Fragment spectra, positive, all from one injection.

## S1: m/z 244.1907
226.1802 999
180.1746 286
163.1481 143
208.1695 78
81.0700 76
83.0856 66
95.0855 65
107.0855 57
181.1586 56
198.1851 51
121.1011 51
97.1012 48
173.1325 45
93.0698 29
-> Ion C13H26NO3+, likely [M+H]+ of C13H25NO3; structure open. Likely class: Fatty Acyls. (p = 0.99). Observed at 7.4 min.
Assigned peaks: 226.1802 C13H24NO2+; 208.1695 C13H22NO+; 198.1851 C12H24NO+; 181.1586 C12H21O+; 180.1746 C12H22N+; 173.1325 C13H17+; 163.1481 C12H19+; 121.1011 C9H13+; 107.0855 C8H11+; 97.1012 C7H13+; 95.0855 C7H11+; 83.0856 C6H11+; 81.0700 C6H9+
Ranked candidates for C13H25NO3 [M+H]+: 13-amino-13-oxotridecanoic acid, NC(=O)CCCCCCCCCCCC(=O)O (in silico), p=21%; not listed, p=79%

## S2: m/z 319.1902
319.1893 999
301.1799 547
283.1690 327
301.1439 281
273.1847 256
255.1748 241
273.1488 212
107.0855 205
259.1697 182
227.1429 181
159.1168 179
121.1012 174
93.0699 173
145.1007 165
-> Composition C19H27O4+; not identified further. (p = 1.00). Observed at 7.6 min.
Assigned peaks: 319.1893 C19H27O4+ (precursor); 301.1799 C19H25O3+; 283.1690 C19H23O2+; 273.1847 C18H25O2+; 273.1488 C17H21O3+; 259.1697 C17H23O2+; 255.1748 C18H23O+; 227.1429 C16H19O+; 159.1168 C12H15+; 145.1007 C11H13+; 121.1012 C9H13+; 107.0855 C8H11+; 93.0699 C7H9+

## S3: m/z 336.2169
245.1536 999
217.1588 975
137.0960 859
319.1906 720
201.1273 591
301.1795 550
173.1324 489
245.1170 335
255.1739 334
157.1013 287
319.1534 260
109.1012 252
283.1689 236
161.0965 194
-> Composition C19H30NO4+; not identified further. (p = 1.00). Observed at 7.8 min.
Assigned peaks: 319.1906 C19H27O4+; 301.1795 C19H25O3+; 283.1689 C19H23O2+; 255.1739 C18H23O+; 245.1536 C16H21O2+; 217.1588 C15H21O+; 201.1273 C14H17O+; 173.1324 C13H17+; 161.0965 C11H13O+; 157.1013 C12H13+; 137.0960 C9H13O+; 109.1012 C8H13+

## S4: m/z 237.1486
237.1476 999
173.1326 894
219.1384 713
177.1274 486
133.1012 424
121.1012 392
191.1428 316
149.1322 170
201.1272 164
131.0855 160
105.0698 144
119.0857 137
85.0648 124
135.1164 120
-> Ion C14H21O3+, likely [M+H]+ of C14H20O3; structure open. (p = 0.93). Observed at 7.3 min.
Assigned peaks: 237.1476 C14H21O3+ (precursor); 219.1384 C14H19O2+; 201.1272 C14H17O+; 191.1428 C13H19O+; 177.1274 C12H17O+; 173.1326 C13H17+; 149.1322 C11H17+; 135.1164 C10H15+; 133.1012 C10H13+; 131.0855 C10H11+; 121.1012 C9H13+; 119.0857 C9H11+; 105.0698 C8H9+; 85.0648 C5H9O+

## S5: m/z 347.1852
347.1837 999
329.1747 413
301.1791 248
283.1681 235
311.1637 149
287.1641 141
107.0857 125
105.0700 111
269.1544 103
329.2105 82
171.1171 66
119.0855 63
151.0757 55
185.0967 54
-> Composition C20H27O5+; not identified further. (p = 0.99). Observed at 7.6 min.
Assigned peaks: 347.1837 C20H27O5+ (precursor); 329.1747 C20H25O4+; 311.1637 C20H23O3+; 301.1791 C19H25O3+; 287.1641 C18H23O3+; 269.1544 C18H21O2+; 185.0967 C13H13O+; 171.1171 C13H15+; 151.0757 C9H11O2+; 119.0855 C9H11+; 107.0857 C8H11+; 105.0700 C8H9+

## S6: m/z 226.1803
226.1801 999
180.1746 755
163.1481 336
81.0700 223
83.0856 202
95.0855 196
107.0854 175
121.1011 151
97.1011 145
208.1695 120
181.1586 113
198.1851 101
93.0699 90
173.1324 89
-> Level 3: related to the [M+H-H2O]+ ion of Brassylic acid, O=C(O)CCCCCCCCCCCC(=O)O, with +HN -O (-0.9840 Da). Ion formula C13H24NO2+. Suggests O replaced by NH (such as acid to amide). Treat the relationship as a lead only. May be an in-source fragment of S1. Observed at 7.4 min.
Assigned peaks: 226.1801 C13H24NO2+ (precursor); 208.1695 C13H22NO+; 181.1586 C12H21O+; 180.1746 C12H22N+; 173.1324 C13H17+; 163.1481 C12H19+; 121.1011 C9H13+; 107.0854 C8H11+; 97.1011 C7H13+; 95.0855 C7H11+; 93.0699 C7H9+; 83.0856 C6H11+; 81.0700 C6H9+

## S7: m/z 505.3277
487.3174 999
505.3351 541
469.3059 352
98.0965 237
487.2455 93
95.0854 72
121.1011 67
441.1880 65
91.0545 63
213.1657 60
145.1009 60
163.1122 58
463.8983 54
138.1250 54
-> Unknown. Observed at 7.3 min.

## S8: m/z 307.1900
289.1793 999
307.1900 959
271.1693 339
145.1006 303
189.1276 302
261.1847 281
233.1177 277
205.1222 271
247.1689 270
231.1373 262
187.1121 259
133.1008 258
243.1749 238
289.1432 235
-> Composition C18H27O4+; not identified further. (p = 0.99). Observed at 7.2 min.
Assigned peaks: 307.1900 C18H27O4+ (precursor); 289.1793 C18H25O3+; 271.1693 C18H23O2+; 261.1847 C17H25O2+; 247.1689 C16H23O2+; 243.1749 C17H23O+; 233.1177 C14H17O3+; 231.1373 C15H19O2+; 205.1222 C13H17O2+; 189.1276 C13H17O+; 187.1121 C13H15O+; 145.1006 C11H13+; 133.1008 C10H13+

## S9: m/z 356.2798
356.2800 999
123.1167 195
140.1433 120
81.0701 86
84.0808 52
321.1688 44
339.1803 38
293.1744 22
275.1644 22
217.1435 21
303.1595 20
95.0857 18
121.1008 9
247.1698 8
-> Ion C20H38NO4+, likely [M+H]+ of C20H37NO4; structure open. Likely class: Fatty Acyls. (p = 0.99). Observed at 7.6 min.
Assigned peaks: 356.2800 C20H38NO4+ (precursor); 217.1435 C11H21O4+; 140.1433 C9H18N+; 123.1167 C9H15+; 121.1008 C9H13+; 95.0857 C7H11+; 84.0808 C5H10N+; 81.0701 C6H9+

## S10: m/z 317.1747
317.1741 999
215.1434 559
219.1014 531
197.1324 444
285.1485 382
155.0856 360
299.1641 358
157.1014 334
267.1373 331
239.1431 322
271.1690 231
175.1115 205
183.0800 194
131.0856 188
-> Composition C19H25O4+; not identified further. (p = 1.00). Observed at 7.7 min.
Assigned peaks: 317.1741 C19H25O4+ (precursor); 299.1641 C19H23O3+; 285.1485 C18H21O3+; 271.1690 C18H23O2+; 267.1373 C18H19O2+; 239.1431 C17H19O+; 219.1014 C13H15O3+; 215.1434 C15H19O+; 197.1324 C15H17+; 183.0800 C13H11O+; 175.1115 C12H15O+; 157.1014 C12H13+; 155.0856 C12H11+; 131.0856 C10H11+

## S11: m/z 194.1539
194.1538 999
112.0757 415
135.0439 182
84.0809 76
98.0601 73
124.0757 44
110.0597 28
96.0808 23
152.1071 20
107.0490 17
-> Composition C12H20NO+; not identified further. (p = 1.00). Observed at 7.6 min.
Assigned peaks: 194.1538 C12H20NO+ (precursor); 152.1071 C9H14NO+; 124.0757 C7H10NO+; 112.0757 C6H10NO+; 110.0597 C6H8NO+; 107.0490 C7H7O+; 98.0601 C5H8NO+; 96.0808 C6H10N+; 84.0809 C5H10N+

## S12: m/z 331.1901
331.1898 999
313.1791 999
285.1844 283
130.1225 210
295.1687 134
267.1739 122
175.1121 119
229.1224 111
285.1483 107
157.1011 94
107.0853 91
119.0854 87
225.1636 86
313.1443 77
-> Composition C20H27O4+; not identified further. (p = 0.99). Observed at 7.6 min.
Assigned peaks: 331.1898 C20H27O4+ (precursor); 313.1791 C20H25O3+; 295.1687 C20H23O2+; 285.1844 C19H25O2+; 285.1483 C18H21O3+; 267.1739 C19H23O+; 229.1224 C15H17O2+; 225.1636 C17H21+; 175.1121 C12H15O+; 157.1011 C12H13+; 119.0854 C9H11+; 107.0853 C8H11+

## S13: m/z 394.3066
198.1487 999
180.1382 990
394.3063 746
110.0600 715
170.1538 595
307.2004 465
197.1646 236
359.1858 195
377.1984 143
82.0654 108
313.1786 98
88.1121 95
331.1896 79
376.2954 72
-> Composition C22H40N3O3+; not identified further. (p = 0.97). Observed at 7.3 min.
Assigned peaks: 394.3063 C22H40N3O3+ (precursor); 376.2954 C22H38N3O2+; 307.2004 C17H27N2O3+; 198.1487 C11H20NO2+; 197.1646 C11H21N2O+; 180.1382 C11H18NO+; 170.1538 C10H20NO+; 110.0600 C6H8NO+; 88.1121 C5H14N+; 82.0654 C5H8N+

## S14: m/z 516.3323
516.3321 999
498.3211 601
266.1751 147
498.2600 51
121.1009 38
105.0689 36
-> Tentative composition C30H46NO6+. (p = 0.68). Observed at 7.6 min.
Assigned peaks: 516.3321 C30H46NO6+ (precursor); 498.3211 C30H44NO5+; 266.1751 C15H24NO3+; 121.1009 C9H13+; 105.0689 C8H9+

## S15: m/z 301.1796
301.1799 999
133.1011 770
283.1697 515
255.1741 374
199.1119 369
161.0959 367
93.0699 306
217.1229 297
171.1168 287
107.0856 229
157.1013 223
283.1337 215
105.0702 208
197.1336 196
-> Composition C19H25O3+; not identified further. (p = 1.00). Observed at 7.3 min.
Assigned peaks: 301.1799 C19H25O3+ (precursor); 283.1697 C19H23O2+; 255.1741 C18H23O+; 217.1229 C14H17O2+; 199.1119 C14H15O+; 171.1168 C13H15+; 161.0959 C11H13O+; 157.1013 C12H13+; 133.1011 C10H13+; 107.0856 C8H11+; 105.0702 C8H9+; 93.0699 C7H9+

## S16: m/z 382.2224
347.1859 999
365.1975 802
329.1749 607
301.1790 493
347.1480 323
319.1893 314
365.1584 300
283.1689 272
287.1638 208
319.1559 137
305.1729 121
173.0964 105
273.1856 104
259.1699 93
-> Ion C20H32NO6+, likely [M+NH4]+ of C20H28O6; structure open. (p = 0.96). Observed at 7.5 min.
Assigned peaks: 347.1859 C20H27O5+; 329.1749 C20H25O4+; 319.1893 C19H27O4+; 301.1790 C19H25O3+; 287.1638 C18H23O3+; 283.1689 C19H23O2+; 273.1856 C18H25O2+; 259.1699 C17H23O2+; 173.0964 C12H13O+

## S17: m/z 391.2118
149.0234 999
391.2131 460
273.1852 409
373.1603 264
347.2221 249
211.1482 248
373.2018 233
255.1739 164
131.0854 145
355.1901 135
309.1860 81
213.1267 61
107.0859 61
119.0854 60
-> Composition C22H31O6+; not identified further. (p = 1.00). Observed at 7.4 min.
Assigned peaks: 391.2131 C22H31O6+ (precursor); 373.2018 C22H29O5+; 355.1901 C22H27O4+; 347.2221 C21H31O4+; 309.1860 C21H25O2+; 273.1852 C18H25O2+; 255.1739 C18H23O+; 213.1267 C15H17O+; 211.1482 C16H19+; 149.0234 C8H5O3+; 131.0854 C10H11+; 119.0854 C9H11+; 107.0859 C8H11+

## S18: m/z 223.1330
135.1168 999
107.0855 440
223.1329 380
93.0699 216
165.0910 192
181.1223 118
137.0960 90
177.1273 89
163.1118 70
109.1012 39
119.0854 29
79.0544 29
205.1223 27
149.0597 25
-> Ion C13H19O3+, likely [M+H]+ of C13H18O3; structure open. (p = 0.81). Observed at 7.3 min.
Assigned peaks: 223.1329 C13H19O3+ (precursor); 181.1223 C11H17O2+; 177.1273 C12H17O+; 165.0910 C10H13O2+; 163.1118 C11H15O+; 137.0960 C9H13O+; 135.1168 C10H15+; 107.0855 C8H11+; 93.0699 C7H9+

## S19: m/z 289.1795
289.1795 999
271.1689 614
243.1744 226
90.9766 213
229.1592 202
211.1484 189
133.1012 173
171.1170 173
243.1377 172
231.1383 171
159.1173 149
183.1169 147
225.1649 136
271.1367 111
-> Composition C18H25O3+; not identified further. (p = 0.98). Observed at 7.3 min.
Assigned peaks: 289.1795 C18H25O3+ (precursor); 271.1689 C18H23O2+; 243.1744 C17H23O+; 243.1377 C16H19O2+; 231.1383 C15H19O2+; 229.1592 C16H21O+; 211.1484 C16H19+; 183.1169 C14H15+; 171.1170 C13H15+; 159.1173 C12H15+; 133.1012 C10H13+

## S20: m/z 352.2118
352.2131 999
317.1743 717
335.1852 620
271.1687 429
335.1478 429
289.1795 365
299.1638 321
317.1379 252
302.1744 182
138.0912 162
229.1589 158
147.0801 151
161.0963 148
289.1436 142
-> Composition C19H30NO5+; not identified further. (p = 1.00). Observed at 7.3 min.
Assigned peaks: 352.2131 C19H30NO5+ (precursor); 335.1852 C19H27O5+; 317.1743 C19H25O4+; 302.1744 C18H24NO3+; 299.1638 C19H23O3+; 289.1795 C18H25O3+; 289.1436 C17H21O4+; 271.1687 C18H23O2+; 229.1589 C16H21O+; 161.0963 C11H13O+; 147.0801 C10H11O+

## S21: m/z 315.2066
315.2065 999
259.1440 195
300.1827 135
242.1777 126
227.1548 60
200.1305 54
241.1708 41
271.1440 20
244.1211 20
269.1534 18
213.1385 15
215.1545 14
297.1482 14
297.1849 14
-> Composition C19H27N2O2+; not identified further. (p = 0.99). Observed at 7.2 min.
Assigned peaks: 315.2065 C19H27N2O2+ (precursor); 300.1827 C18H24N2O2+•; 271.1440 C16H19N2O2+; 269.1534 C18H21O2+; 259.1440 C15H19N2O2+; 244.1211 C14H16N2O2+•; 242.1777 C16H22N2+•; 241.1708 C16H21N2+; 227.1548 C15H19N2+; 215.1545 C14H19N2+; 213.1385 C14H17N2+; 200.1305 C13H16N2+•

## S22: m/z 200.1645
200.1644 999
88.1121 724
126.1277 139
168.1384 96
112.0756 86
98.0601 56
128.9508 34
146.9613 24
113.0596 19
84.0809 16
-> Composition C11H22NO2+; not identified further. (p = 0.99). Observed at 7.3 min.
Assigned peaks: 200.1644 C11H22NO2+ (precursor); 168.1384 C10H18NO+; 126.1277 C8H16N+; 112.0756 C6H10NO+; 98.0601 C5H8NO+; 88.1121 C5H14N+

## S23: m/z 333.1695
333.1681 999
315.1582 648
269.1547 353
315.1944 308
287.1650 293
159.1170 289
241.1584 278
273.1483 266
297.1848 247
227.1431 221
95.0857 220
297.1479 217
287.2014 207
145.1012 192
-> Composition C19H25O5+; not identified further. (p = 1.00). Observed at 7.4 min.
Assigned peaks: 333.1681 C19H25O5+ (precursor); 315.1582 C19H23O4+; 297.1479 C19H21O3+; 287.1650 C18H23O3+; 273.1483 C17H21O3+; 241.1584 C17H21O+; 227.1431 C16H19O+; 159.1170 C12H15+; 145.1012 C11H13+; 95.0857 C7H11+

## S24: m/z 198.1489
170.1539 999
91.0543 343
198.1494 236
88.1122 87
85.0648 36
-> Composition C11H20NO2+; not identified further. Possibly formed in the source. (p = 1.00). Observed at 7.1 min.
Assigned peaks: 198.1494 C11H20NO2+ (precursor); 170.1539 C10H20NO+; 91.0543 C7H7+; 88.1122 C5H14N+

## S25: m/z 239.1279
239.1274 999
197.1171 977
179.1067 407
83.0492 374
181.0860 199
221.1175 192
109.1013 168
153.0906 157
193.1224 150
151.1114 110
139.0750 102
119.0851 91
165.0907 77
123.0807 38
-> Ion C13H19O4+, likely [M+H]+ of C13H18O4; structure open. (p = 0.97). Observed at 7.6 min.
Assigned peaks: 239.1274 C13H19O4+ (precursor); 221.1175 C13H17O3+; 197.1171 C11H17O3+; 193.1224 C12H17O2+; 181.0860 C10H13O3+; 179.1067 C11H15O2+; 165.0907 C10H13O2+; 153.0906 C9H13O2+; 151.1114 C10H15O+; 139.0750 C8H11O2+; 119.0851 C9H11+; 109.1013 C8H13+; 83.0492 C5H7O+

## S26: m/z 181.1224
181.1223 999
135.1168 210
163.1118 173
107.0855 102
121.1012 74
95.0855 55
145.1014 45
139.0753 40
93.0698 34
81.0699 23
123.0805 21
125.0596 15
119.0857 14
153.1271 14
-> [M+H]+ of Dihydroactinidiolide (C11H16O2); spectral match. CC1(C)CCCC2(C)OC(=O)C=C12. (Organoheterocyclic compounds > Benzofurans). Observed at 7.9 min.
Assigned peaks: 181.1223 C11H17O2+ (precursor); 163.1118 C11H15O+; 153.1271 C10H17O+; 145.1014 C11H13+; 139.0753 C8H11O2+; 135.1168 C10H15+; 125.0596 C7H9O2+; 123.0805 C8H11O+; 121.1012 C9H13+; 119.0857 C9H11+; 107.0855 C8H11+; 95.0855 C7H11+; 93.0698 C7H9+; 81.0699 C6H9+

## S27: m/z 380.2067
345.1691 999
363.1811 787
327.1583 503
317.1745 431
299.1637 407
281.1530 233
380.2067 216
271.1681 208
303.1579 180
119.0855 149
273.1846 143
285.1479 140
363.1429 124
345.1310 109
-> Composition C20H30NO6+; not identified further. (p = 1.00). Observed at 7.2 min.
Assigned peaks: 380.2067 C20H30NO6+ (precursor); 363.1811 C20H27O6+; 345.1691 C20H25O5+; 327.1583 C20H23O4+; 317.1745 C19H25O4+; 303.1579 C18H23O4+; 299.1637 C19H23O3+; 285.1479 C18H21O3+; 281.1530 C19H21O2+; 273.1846 C18H25O2+; 119.0855 C9H11+

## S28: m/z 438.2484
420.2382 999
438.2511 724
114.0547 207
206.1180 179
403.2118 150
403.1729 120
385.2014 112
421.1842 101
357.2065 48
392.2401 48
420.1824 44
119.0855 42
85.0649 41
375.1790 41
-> Tentative composition C23H36NO7+. (p = 0.75). Observed at 7.6 min.
Assigned peaks: 438.2511 C23H36NO7+ (precursor); 420.2382 C23H34NO6+; 403.2118 C23H31O6+; 385.2014 C23H29O5+; 375.1790 C21H27O6+; 357.2065 C22H29O4+; 206.1180 C12H16NO2+; 119.0855 C9H11+; 114.0547 C5H8NO2+; 85.0649 C5H9O+

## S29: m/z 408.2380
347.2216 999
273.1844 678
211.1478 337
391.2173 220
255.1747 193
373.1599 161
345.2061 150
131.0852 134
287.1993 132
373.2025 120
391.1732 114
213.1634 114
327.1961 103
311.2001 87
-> Ion C22H34NO6+, likely [M+NH4]+ of C22H30O6; structure open. (p = 0.98). Observed at 7.4 min.
Assigned peaks: 347.2216 C21H31O4+; 345.2061 C21H29O4+; 327.1961 C21H27O3+; 311.2001 C21H27O2+; 273.1844 C18H25O2+; 255.1747 C18H23O+; 213.1634 C16H21+; 211.1478 C16H19+; 131.0852 C10H11+

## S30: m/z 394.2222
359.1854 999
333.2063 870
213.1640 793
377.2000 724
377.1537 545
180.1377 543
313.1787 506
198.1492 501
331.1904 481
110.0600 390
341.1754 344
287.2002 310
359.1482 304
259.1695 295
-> Composition C21H32NO6+; not identified further. (p = 0.97). Observed at 7.2 min.
Assigned peaks: 359.1854 C21H27O5+; 341.1754 C21H25O4+; 333.2063 C20H29O4+; 331.1904 C20H27O4+; 313.1787 C20H25O3+; 287.2002 C19H27O2+; 259.1695 C17H23O2+; 213.1640 C16H21+; 198.1492 C11H20NO2+; 180.1377 C11H18NO+

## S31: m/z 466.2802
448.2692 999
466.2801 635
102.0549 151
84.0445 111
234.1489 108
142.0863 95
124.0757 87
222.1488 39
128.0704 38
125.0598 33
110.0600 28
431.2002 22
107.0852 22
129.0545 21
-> Composition C25H40NO7+; not identified further. (p = 1.00). Observed at 7.8 min.
Assigned peaks: 466.2801 C25H40NO7+ (precursor); 448.2692 C25H38NO6+; 234.1489 C14H20NO2+; 142.0863 C7H12NO2+; 124.0757 C7H10NO+; 102.0549 C4H8NO2+; 84.0445 C4H6NO+

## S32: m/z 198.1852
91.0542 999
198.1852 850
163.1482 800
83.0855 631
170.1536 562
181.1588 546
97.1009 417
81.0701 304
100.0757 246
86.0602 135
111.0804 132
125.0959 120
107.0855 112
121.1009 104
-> Composition C12H24NO+; not identified further. (p = 1.00). Observed at 7.4 min.
Assigned peaks: 198.1852 C12H24NO+ (precursor); 181.1588 C12H21O+; 170.1536 C10H20NO+; 163.1482 C12H19+; 125.0959 C8H13O+; 121.1009 C9H13+; 111.0804 C7H11O+; 107.0855 C8H11+; 100.0757 C5H10NO+; 97.1009 C7H13+; 91.0542 C7H7+; 86.0602 C4H8NO+; 83.0855 C6H11+; 81.0701 C6H9+

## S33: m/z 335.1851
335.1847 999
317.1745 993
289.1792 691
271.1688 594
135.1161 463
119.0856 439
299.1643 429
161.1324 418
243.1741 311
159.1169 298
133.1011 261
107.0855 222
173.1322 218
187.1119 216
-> Composition C19H27O5+; not identified further. (p = 1.00). Observed at 7.2 min.
Assigned peaks: 335.1847 C19H27O5+ (precursor); 317.1745 C19H25O4+; 299.1643 C19H23O3+; 289.1792 C18H25O3+; 271.1688 C18H23O2+; 243.1741 C17H23O+; 187.1119 C13H15O+; 173.1322 C13H17+; 161.1324 C12H17+; 159.1169 C12H15+; 135.1161 C10H15+; 133.1011 C10H13+; 119.0856 C9H11+; 107.0855 C8H11+

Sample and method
Source given for the study: environmental samples
Instrument: Q Exactive
Method: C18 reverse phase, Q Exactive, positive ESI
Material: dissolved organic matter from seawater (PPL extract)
Extract: solid phase extraction (PPL), methanol
Dataset: Lab ETNP 2017 and 2018
Keywords: DOM, marine metabolomes
Repository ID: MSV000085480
